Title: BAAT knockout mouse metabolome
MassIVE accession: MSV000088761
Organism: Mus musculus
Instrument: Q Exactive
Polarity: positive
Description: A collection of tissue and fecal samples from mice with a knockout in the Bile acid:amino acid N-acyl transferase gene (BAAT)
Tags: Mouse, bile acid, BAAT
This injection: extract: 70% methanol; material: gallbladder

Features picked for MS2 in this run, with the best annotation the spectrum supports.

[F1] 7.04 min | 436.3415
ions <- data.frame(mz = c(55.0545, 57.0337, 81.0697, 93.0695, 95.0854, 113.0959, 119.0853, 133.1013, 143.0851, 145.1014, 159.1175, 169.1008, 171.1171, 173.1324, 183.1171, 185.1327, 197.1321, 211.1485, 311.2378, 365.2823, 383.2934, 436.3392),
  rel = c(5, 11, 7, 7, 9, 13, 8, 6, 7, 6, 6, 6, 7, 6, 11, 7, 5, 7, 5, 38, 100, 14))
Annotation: Ion C26H46NO4+, likely [M+NH4]+ of C26H42O4; structure open. Likely class: Steroids and steroid derivatives. Confidence 0.72.
Chance of each structure for C26H42O4 [M+NH4]+: CCC(=O)CCC(C)C1CCC2C3C(O)CC4CC(=O)CCC4(C)C3CC(O)C12C (in silico) (15%); CC12CCC3C(C(CCCCCCC(=O)O)CC4CC(=O)CCC43C)C1CCC2O (4%); other (81%)

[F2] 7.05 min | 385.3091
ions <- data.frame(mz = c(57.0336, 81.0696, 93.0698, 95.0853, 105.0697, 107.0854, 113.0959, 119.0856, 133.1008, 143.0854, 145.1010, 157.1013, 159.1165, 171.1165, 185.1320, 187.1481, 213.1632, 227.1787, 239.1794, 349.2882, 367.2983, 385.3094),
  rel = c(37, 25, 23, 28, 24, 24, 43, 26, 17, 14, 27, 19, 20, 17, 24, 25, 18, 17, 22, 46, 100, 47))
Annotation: The ion is C26H41O2+. Likely class: Steroids and steroid derivatives. Confidence 0.99.

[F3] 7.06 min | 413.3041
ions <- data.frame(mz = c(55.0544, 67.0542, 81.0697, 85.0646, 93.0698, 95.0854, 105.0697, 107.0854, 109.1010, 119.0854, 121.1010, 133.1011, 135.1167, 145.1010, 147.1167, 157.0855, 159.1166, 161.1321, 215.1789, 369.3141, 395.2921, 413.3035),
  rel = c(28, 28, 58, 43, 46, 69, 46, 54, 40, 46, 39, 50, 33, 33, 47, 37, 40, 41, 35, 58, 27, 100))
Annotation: The ion is C27H41O3+. Likely class: Steroids and steroid derivatives. Possibly formed in the source. Confidence 0.99.
